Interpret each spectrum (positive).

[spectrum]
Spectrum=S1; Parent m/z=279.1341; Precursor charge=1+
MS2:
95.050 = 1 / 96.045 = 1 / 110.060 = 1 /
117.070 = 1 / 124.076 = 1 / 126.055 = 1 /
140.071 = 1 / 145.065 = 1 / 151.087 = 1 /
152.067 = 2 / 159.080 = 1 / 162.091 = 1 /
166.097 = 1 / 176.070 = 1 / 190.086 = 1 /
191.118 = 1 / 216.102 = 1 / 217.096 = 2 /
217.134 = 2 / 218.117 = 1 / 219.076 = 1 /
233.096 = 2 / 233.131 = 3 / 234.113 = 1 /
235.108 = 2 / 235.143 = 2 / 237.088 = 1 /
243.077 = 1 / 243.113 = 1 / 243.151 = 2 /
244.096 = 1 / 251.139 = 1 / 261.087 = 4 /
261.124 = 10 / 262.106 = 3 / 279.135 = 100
Ion formula C14H19N2O4+; adduct and structure open. Confidence 0.91. RT 1.7 min.
Assigned peaks: 95.050: C6H7O+; 96.045: C5H6NO+; 110.060: C6H8NO+; 117.070: C9H9+; 124.076: C7H10NO+; 126.055: C6H8NO2+; 140.071: C7H10NO2+; 145.065: C10H9O+; 151.087: C8H11N2O+; 159.080: C11H11O+; 162.091: C10H12NO+; 176.070: C10H10NO2+; 190.086: C11H12NO2+; 191.118: C11H15N2O+; 216.102: C13H14NO2+; 217.096: C12H13N2O2+; 217.134: C13H17N2O+; 218.117: C13H16NO2+; 219.076: C11H11N2O3+; 234.113: C13H16NO3+; 235.108: C12H15N2O3+; 237.088: C11H13N2O4+; 243.113: C14H15N2O2+; 251.139: C13H19N2O3+; 261.124: C14H17N2O3+; 279.135: C14H19N2O4+ (precursor)

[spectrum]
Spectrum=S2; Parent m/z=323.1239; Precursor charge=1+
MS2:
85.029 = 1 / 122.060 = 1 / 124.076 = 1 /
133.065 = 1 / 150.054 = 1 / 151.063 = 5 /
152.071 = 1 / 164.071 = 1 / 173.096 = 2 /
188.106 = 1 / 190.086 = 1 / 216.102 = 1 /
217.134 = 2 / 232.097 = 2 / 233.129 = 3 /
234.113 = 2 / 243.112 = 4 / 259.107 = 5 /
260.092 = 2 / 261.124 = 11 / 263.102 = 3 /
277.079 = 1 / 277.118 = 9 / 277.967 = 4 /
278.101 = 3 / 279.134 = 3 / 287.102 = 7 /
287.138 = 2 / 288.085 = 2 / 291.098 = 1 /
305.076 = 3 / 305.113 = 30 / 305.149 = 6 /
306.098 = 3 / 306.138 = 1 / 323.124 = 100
Ion formula C15H19N2O6+; adduct and structure open. Confidence 0.99. RT 1.7 min.
Assigned peaks: 85.029: C4H5O2+; 122.060: C7H8NO+; 124.076: C7H10NO+; 133.065: C9H9O+; 150.054: C8H8NO2+; 151.063: C8H9NO2+•; 152.071: C8H10NO2+; 164.071: C9H10NO2+; 173.096: C12H13O+; 188.106: C12H14NO+; 190.086: C11H12NO2+; 216.102: C13H14NO2+; 217.134: C13H17N2O+; 232.097: C13H14NO3+; 233.129: C13H17N2O2+; 234.113: C13H16NO3+; 243.112: C14H15N2O2+; 259.107: C14H15N2O3+; 260.092: C14H14NO4+; 261.124: C14H17N2O3+; 263.102: C13H15N2O4+; 277.118: C14H17N2O4+; 279.134: C14H19N2O4+; 287.102: C15H15N2O4+; 291.098: C14H15N2O5+; 305.113: C15H17N2O5+; 323.124: C15H19N2O6+ (precursor)

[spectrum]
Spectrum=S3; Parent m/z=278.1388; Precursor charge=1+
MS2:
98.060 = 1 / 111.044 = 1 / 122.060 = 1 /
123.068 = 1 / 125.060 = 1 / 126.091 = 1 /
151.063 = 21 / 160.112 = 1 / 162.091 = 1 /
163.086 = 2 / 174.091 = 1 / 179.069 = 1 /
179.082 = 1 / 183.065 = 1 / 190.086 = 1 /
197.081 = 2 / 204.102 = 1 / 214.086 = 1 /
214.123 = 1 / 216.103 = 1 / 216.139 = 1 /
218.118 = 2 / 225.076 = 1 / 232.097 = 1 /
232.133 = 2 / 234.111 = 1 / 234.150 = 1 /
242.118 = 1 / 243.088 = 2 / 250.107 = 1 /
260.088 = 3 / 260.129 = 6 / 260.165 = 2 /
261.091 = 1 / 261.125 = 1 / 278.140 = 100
Ion formula C15H20NO4+; adduct and structure open. Confidence 1.00. RT 1.8 min.
Assigned peaks: 111.044: C6H7O2+; 122.060: C7H8NO+; 125.060: C7H9O2+; 126.091: C7H12NO+; 151.063: C8H9NO2+•; 160.112: C11H14N+; 162.091: C10H12NO+; 197.081: C10H13O4+; 204.102: C12H14NO2+; 214.123: C14H16NO+; 216.103: C13H14NO2+; 216.139: C14H18NO+; 218.118: C13H16NO2+; 232.097: C13H14NO3+; 232.133: C14H18NO2+; 234.150: C14H20NO2+; 242.118: C15H16NO2+; 250.107: C13H16NO4+; 260.129: C15H18NO3+; 278.140: C15H20NO4+ (precursor)

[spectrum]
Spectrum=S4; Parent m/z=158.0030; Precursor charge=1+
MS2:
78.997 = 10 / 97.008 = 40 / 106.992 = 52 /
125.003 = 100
Unassigned. RT 1.8 min.

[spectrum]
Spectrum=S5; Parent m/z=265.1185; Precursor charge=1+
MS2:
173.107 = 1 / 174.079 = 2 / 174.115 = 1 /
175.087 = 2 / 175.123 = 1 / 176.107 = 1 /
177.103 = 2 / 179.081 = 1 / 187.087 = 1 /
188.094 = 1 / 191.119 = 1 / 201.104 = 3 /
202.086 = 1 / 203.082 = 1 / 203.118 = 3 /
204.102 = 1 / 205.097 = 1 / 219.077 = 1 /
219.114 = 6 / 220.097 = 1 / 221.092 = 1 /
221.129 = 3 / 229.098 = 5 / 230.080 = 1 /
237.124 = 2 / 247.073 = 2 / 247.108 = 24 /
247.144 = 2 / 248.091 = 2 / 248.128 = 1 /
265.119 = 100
Ion formula C13H17N2O4+; adduct and structure open. Confidence 1.00. RT 1.8 min.
Assigned peaks: 173.107: C11H13N2+; 175.087: C10H11N2O+; 177.103: C10H13N2O+; 179.081: C9H11N2O2+; 187.087: C11H11N2O+; 191.119: C11H15N2O+; 203.118: C12H15N2O+; 204.102: C12H14NO2+; 219.114: C12H15N2O2+; 221.129: C12H17N2O2+; 229.098: C13H13N2O2+; 237.124: C12H17N2O3+; 247.108: C13H15N2O3+; 248.091: C13H14NO4+; 265.119: C13H17N2O4+ (precursor)

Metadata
Source given for the study: environmental samples
Instrument: Q Exactive
Setting: dark incubation experiment
Material: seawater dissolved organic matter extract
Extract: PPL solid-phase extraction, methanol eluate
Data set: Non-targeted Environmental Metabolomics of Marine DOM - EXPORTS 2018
